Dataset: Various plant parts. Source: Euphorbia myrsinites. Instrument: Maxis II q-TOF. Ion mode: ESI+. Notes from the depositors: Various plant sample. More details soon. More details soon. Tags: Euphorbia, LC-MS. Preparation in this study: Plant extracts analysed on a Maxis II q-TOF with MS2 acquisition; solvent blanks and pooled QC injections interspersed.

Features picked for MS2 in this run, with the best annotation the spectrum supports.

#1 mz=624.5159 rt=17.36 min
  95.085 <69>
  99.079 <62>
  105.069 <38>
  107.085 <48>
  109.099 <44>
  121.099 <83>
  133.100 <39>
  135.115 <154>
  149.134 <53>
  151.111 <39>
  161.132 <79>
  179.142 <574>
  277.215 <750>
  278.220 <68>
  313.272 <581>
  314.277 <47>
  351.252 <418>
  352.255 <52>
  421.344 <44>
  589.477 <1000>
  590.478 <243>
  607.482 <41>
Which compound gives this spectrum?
Ion formula C37H70NO6+; adduct and structure open. Class: Glycerolipids.
Peak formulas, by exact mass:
- 95.085: C7H11+
- 107.085: C8H11+
- 135.115: C10H15+
- 179.142: C12H19O+
- 277.215: C18H29O2+
- 313.272: C19H37O3+
- 351.252: C21H35O4+
- 589.477: C37H65O5+ (loss of H2O + NH3)
- 590.478: C36H64NO5+ (loss of CH6O)

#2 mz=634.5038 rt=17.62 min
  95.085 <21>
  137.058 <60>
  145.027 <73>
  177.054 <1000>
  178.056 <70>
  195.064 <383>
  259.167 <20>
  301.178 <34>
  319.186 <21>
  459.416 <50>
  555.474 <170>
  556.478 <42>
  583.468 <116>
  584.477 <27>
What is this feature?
Likely formula C38H64O6 ([M+NH4]+, ion C38H68NO6+). Class: Cinnamic acids and derivatives.
Candidates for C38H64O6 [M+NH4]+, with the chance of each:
- COc1cc(C=CC(=O)OCCCCCCCCCCCCCCCCCCCCCCCCCCCC(=O)O)ccc1O (in silico), p=11%
- other, p=89%
Peak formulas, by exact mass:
- 137.058: C8H9O2+
- 145.027: C9H5O2+
- 177.054: C10H9O3+
- 195.064: C10H11O4+
- 459.416: C31H55O2+
- 555.474: C37H63O3+ (loss of CH5NO3)

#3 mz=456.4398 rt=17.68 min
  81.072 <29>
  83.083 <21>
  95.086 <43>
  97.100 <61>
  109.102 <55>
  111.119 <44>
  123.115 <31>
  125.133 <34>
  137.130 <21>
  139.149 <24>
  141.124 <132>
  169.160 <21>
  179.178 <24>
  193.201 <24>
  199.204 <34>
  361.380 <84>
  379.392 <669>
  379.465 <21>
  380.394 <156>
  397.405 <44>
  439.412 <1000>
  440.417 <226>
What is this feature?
Likely formula C28H54O3 ([M+NH4]+, ion C28H58NO3+). Class: Fatty Acyls.
Peak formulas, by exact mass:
- 95.086: C7H11+
- 97.100: C7H13+
- 109.102: C8H13+
- 361.380: C26H49+ (loss of C2H9NO3)
- 379.392: C26H51O+ (loss of C2H7NO2)
- 439.412: C28H55O3+ (loss of NH3)

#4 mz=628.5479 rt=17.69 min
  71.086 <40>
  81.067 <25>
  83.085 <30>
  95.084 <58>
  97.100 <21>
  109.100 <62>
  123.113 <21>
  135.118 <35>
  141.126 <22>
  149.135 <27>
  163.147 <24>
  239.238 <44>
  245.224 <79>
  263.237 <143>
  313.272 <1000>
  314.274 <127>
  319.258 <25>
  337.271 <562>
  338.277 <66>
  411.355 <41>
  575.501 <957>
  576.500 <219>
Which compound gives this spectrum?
Ion formula C37H74NO6+; adduct and structure open.
Peak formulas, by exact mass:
- 95.084: C7H11+
- 109.100: C8H13+
- 245.224: C18H29+
- 263.237: C18H31O+
- 313.272: C19H37O3+
- 337.271: C21H37O3+
- 575.501: C37H67O4+ (loss of 2 H2O + NH3)

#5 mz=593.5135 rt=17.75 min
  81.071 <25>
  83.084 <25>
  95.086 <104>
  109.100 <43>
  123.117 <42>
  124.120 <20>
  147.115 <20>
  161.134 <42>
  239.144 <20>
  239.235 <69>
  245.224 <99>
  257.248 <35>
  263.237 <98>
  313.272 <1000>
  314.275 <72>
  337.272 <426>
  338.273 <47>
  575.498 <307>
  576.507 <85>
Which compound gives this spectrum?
Likely formula C37H68O5 ([M+H]+, ion C37H69O5+). Class: Glycerolipids.
Peak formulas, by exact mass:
- 95.086: C7H11+
- 109.100: C8H13+
- 123.117: C9H15+
- 239.235: C16H31O+
- 245.224: C18H29+
- 263.237: C18H31O+
- 313.272: C19H37O3+
- 337.272: C21H37O3+
- 575.498: C37H67O4+ (loss of H2O)

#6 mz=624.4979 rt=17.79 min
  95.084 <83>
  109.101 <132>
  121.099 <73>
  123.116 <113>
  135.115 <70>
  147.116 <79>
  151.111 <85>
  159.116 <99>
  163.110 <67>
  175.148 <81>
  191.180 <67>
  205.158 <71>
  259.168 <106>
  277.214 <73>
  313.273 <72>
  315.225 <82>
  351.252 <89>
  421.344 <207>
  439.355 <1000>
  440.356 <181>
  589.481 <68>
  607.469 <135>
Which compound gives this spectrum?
Likely formula C40H62O4 ([M+NH4]+, ion C40H66NO4+).
Peak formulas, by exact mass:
- 109.101: C8H13+
- 123.116: C9H15+
- 135.115: C10H15+
- 147.116: C11H15+
- 151.111: C10H15O+
- 159.116: C12H15+
- 175.148: C13H19+
- 205.158: C14H21O+
- 259.168: C17H23O2+
- 277.214: C18H29O2+
- 313.273: C19H37O3+
- 351.252: C21H35O4+
- 421.344: C30H45O+
- 439.355: C30H47O2+
- 607.469: C40H63O4+ (loss of NH3)

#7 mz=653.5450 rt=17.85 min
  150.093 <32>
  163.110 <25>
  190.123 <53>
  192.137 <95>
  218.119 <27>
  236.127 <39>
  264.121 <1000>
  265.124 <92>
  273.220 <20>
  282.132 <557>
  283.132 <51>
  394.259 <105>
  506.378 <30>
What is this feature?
Not annotated.

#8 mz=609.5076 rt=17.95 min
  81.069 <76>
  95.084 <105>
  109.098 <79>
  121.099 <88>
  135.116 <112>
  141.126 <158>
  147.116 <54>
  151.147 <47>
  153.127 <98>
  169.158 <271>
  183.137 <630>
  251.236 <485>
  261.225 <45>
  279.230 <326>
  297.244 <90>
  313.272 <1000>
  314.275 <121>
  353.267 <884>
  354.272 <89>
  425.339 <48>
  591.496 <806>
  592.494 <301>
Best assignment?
Best ion formula, uncertain: C37H69O6+.
Peak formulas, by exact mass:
- 81.069: C6H9+
- 135.116: C10H15+
- 141.126: C9H17O+
- 147.116: C11H15+
- 151.147: C11H19+
- 153.127: C10H17O+
- 169.158: C11H21O+
- 183.137: C11H19O2+
- 251.236: C17H31O+
- 279.230: C18H31O2+
- 313.272: C19H37O3+
- 353.267: C21H37O4+
- 591.496: C37H67O5+ (loss of H2O)

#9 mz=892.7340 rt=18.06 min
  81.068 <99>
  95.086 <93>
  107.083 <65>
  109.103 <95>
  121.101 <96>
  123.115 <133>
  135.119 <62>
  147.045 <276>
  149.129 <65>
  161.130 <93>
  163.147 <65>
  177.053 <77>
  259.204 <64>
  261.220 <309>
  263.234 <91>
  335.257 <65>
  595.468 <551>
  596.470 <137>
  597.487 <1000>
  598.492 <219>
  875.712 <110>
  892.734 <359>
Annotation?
Lipid: TG 54:8 (C57H94O6, [M+NH4]+).
Peak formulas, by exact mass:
- 95.086: C7H11+
- 123.115: C9H15+
- 163.147: C12H19+
- 177.053: C10H9O3+
- 259.204: C18H27O+
- 261.220: C18H29O+
- 263.234: C18H31O+
- 335.257: C21H35O3+
- 595.468: C39H63O4+
- 597.487: C39H65O4+
- 875.712: C57H95O6+ (loss of NH3)
- 892.734: C57H98NO6+ (precursor)

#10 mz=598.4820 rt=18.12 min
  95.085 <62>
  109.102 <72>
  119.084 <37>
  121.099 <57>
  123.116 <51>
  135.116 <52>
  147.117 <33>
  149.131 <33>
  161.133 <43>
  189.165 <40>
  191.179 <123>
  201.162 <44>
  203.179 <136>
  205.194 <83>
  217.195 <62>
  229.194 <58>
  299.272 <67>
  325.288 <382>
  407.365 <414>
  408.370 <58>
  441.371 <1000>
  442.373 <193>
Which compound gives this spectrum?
Likely formula C38H60O4 ([M+NH4]+, ion C38H64NO4+).
Peak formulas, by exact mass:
- 95.085: C7H11+
- 109.102: C8H13+
- 123.116: C9H15+
- 135.116: C10H15+
- 191.179: C14H23+
- 201.162: C15H21+
- 203.179: C15H23+
- 205.194: C15H25+
- 217.195: C16H25+
- 229.194: C17H25+
- 299.272: C22H35+
- 325.288: C24H37+
- 407.365: C30H47+
- 441.371: C30H49O2+

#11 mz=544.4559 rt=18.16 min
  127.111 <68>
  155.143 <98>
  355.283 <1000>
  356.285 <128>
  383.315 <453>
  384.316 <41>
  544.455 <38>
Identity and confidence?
Likely formula C31H58O6 ([M+NH4]+, ion C31H62NO6+). Class: Glycerolipids.
Peak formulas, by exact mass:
- 127.111: C8H15O+
- 155.143: C10H19O+
- 355.283: C21H39O4+
- 383.315: C23H43O4+
- 544.455: C31H62NO6+ (precursor)

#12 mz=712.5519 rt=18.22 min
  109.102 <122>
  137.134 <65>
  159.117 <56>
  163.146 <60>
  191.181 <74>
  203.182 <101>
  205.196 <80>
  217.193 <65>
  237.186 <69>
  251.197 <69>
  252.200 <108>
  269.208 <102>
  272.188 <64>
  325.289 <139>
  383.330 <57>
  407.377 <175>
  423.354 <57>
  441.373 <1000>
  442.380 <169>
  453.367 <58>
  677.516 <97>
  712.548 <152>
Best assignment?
Unassigned.

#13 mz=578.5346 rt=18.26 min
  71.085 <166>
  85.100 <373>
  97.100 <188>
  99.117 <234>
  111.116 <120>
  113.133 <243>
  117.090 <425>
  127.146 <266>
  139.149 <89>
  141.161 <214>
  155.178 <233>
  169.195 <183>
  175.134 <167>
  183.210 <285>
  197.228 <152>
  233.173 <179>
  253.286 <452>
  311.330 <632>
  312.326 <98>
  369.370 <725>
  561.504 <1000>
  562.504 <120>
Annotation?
Likely formula C33H68O6 ([M+NH4]+, ion C33H72NO6+). Class: Organooxygen compounds.
Candidates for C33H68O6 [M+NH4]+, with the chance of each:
- CCCCCCCCCCCCCCCCCCOCC(C)OCC(C)OCC(C)OCC(C)OCC(C)O, p=10%
- other, p=90%
Peak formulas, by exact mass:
- 71.085: C5H11+
- 85.100: C6H13+
- 97.100: C7H13+
- 99.117: C7H15+
- 111.116: C8H15+
- 117.090: C6H13O2+
- 155.178: C11H23+
- 169.195: C12H25+
- 175.134: C12H17N+•
- 183.210: C13H27+
- 233.173: C12H25O4+
- 311.330: C21H43O+
- 312.326: C20H42NO+
- 561.504: C33H69O6+ (loss of NH3)
- 562.504: C32H68NO6+ (loss of CH4)

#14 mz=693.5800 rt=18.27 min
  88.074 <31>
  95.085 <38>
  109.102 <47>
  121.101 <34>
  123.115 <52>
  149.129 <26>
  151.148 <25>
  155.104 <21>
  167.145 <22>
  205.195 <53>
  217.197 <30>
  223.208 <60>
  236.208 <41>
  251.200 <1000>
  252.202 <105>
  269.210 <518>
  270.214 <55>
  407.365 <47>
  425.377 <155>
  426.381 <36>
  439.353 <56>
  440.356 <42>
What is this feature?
Unknown.

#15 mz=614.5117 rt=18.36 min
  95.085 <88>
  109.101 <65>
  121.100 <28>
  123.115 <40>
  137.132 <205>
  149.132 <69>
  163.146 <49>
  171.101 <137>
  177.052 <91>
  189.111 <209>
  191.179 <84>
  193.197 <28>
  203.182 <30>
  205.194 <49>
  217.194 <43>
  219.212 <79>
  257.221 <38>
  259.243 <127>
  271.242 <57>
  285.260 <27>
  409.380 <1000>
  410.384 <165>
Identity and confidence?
Likely formula C39H64O4 ([M+NH4]+, ion C39H68NO4+). Class: Prenol lipids.
Peak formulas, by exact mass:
- 95.085: C7H11+
- 109.101: C8H13+
- 123.115: C9H15+
- 137.132: C10H17+
- 171.101: C9H15O3+
- 189.111: C9H17O4+
- 191.179: C14H23+
- 205.194: C15H25+
- 217.194: C16H25+
- 409.380: C30H49+

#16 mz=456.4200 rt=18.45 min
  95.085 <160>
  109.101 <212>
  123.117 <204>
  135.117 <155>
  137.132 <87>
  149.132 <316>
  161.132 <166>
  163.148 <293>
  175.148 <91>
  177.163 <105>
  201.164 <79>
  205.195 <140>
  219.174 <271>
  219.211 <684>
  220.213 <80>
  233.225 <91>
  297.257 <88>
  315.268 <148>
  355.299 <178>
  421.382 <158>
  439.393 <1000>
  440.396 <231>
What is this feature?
Likely formula C31H50O ([M+NH4]+, ion C31H54NO+).
Peak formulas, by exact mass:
- 95.085: C7H11+
- 109.101: C8H13+
- 123.117: C9H15+
- 135.117: C10H15+
- 137.132: C10H17+
- 163.148: C12H19+
- 175.148: C13H19+
- 177.163: C13H21+
- 201.164: C15H21+
- 205.195: C15H25+
- 219.174: C15H23O+
- 219.211: C16H27+
- 233.225: C17H29+
- 297.257: C22H33+
- 315.268: C22H35O+
- 355.299: C25H39O+
- 421.382: C31H49+ (loss of H2O + NH3)
- 439.393: C31H51O+ (loss of NH3)

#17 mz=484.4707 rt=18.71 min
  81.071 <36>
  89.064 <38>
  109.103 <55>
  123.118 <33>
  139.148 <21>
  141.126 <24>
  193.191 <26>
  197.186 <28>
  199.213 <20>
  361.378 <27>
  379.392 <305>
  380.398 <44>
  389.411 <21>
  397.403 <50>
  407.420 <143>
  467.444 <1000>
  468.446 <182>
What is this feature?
Likely formula C30H58O3 ([M+NH4]+, ion C30H62NO3+). Class: Fatty Acyls.
Peak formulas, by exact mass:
- 379.392: C26H51O+
- 397.403: C26H53O2+ (loss of C4H9NO)
- 407.420: C28H55O+ (loss of C2H7NO2)
- 467.444: C30H59O3+ (loss of NH3)

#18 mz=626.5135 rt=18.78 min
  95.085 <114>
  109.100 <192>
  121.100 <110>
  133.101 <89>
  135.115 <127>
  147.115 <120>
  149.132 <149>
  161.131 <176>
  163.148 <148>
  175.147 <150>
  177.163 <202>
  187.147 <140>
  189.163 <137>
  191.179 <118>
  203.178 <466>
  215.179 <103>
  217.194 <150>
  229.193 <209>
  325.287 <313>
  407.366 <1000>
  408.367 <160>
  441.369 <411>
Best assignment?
Likely formula C40H64O4 ([M+NH4]+, ion C40H68NO4+).
Peak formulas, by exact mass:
- 95.085: C7H11+
- 109.100: C8H13+
- 135.115: C10H15+
- 147.115: C11H15+
- 163.148: C12H19+
- 175.147: C13H19+
- 177.163: C13H21+
- 187.147: C14H19+
- 189.163: C14H21+
- 191.179: C14H23+
- 203.178: C15H23+
- 215.179: C16H23+
- 217.194: C16H25+
- 229.193: C17H25+
- 325.287: C24H37+
- 407.366: C30H47+
- 441.369: C30H49O2+

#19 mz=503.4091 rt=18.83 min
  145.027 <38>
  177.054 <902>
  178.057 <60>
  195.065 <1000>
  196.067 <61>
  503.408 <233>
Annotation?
Ion formula C32H55O4+; adduct and structure open. Class: Cinnamic acids and derivatives.
Peak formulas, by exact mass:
- 177.054: C10H9O3+
- 195.065: C10H11O4+
- 503.408: C32H55O4+ (precursor)

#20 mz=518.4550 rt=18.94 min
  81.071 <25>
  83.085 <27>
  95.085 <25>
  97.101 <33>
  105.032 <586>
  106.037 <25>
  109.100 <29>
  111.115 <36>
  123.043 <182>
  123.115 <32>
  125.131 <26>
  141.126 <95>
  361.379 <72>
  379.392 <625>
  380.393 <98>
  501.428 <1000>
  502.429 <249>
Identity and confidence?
Best ion formula, uncertain: C33H60NO3+.
Peak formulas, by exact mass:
- 105.032: C7H5O+
- 123.043: C7H7O2+
- 141.126: C9H17O+
- 379.392: C26H51O+
- 501.428: C33H57O3+ (loss of NH3)

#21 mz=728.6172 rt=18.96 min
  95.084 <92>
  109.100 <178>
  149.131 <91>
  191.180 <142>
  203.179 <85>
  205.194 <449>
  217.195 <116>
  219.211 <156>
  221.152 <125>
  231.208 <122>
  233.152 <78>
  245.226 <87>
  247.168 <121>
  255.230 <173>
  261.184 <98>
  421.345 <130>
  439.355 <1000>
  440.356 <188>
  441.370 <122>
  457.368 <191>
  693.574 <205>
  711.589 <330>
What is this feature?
Ion formula C46H82NO5+; adduct and structure open.
Peak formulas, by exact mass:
- 95.084: C7H11+
- 109.100: C8H13+
- 203.179: C15H23+
- 205.194: C15H25+
- 217.195: C16H25+
- 219.211: C16H27+
- 221.152: C14H21O2+
- 231.208: C17H27+
- 233.152: C15H21O2+
- 245.226: C18H29+
- 247.168: C16H23O2+
- 255.230: C16H31O2+
- 261.184: C17H25O2+
- 439.355: C30H47O2+
- 441.370: C30H49O2+
- 457.368: C30H49O3+
- 711.589: C46H79O5+ (loss of NH3)

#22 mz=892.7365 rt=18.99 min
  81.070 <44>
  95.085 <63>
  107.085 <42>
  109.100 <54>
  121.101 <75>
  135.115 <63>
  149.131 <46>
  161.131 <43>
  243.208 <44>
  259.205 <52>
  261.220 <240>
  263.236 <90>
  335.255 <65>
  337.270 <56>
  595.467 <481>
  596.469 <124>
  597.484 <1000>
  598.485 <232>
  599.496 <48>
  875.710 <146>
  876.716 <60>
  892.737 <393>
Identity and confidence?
Level 3: TG 54:8 | C57H94O6 | [M+NH4]+.
Peak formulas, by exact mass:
- 81.070: C6H9+
- 95.085: C7H11+
- 107.085: C8H11+
- 109.100: C8H13+
- 135.115: C10H15+
- 243.208: C18H27+
- 259.205: C18H27O+
- 261.220: C18H29O+
- 263.236: C18H31O+
- 335.255: C21H35O3+
- 595.467: C39H63O4+
- 597.484: C39H65O4+
- 875.710: C57H95O6+ (loss of NH3)
- 892.737: C57H98NO6+ (precursor)

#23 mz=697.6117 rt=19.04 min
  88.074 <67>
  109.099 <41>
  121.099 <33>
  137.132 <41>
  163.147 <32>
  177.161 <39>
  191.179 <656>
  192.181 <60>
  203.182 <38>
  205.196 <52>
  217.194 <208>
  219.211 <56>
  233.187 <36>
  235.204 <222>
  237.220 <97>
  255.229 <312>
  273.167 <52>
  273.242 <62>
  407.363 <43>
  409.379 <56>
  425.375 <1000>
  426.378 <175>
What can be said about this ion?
Ion formula C46H81O4+; adduct and structure open. Class: Prenol lipids.
Peak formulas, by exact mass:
- 137.132: C10H17+
- 191.179: C14H23+
- 217.194: C16H25+
- 235.204: C16H27O+
- 237.220: C16H29O+
- 273.242: C16H33O3+
- 407.363: C30H47+
- 409.379: C30H49+
- 425.375: C30H49O+

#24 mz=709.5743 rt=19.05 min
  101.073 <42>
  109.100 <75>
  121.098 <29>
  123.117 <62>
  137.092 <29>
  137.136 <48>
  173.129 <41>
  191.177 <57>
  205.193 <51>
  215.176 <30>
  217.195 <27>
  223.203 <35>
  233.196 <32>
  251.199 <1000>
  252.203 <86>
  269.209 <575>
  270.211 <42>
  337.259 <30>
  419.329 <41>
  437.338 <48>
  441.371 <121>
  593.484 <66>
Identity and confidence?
Ion formula C46H77O5+; adduct and structure open.
Peak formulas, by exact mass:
- 109.100: C8H13+
- 123.117: C9H15+
- 251.199: C16H27O2+
- 269.209: C16H29O3+
- 419.329: C30H43O+
- 437.338: C30H45O2+
- 441.371: C30H49O2+

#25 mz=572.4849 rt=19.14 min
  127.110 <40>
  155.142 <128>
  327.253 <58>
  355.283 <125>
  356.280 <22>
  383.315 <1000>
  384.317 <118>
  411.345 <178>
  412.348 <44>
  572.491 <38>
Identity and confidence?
Lipid: TG 30:0 (C33H62O6, [M+NH4]+).
Peak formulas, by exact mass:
- 127.110: C8H15O+
- 155.142: C10H19O+
- 327.253: C19H35O4+
- 355.283: C21H39O4+
- 383.315: C23H43O4+
- 411.345: C25H47O4+
- 572.491: C33H66NO6+ (precursor)
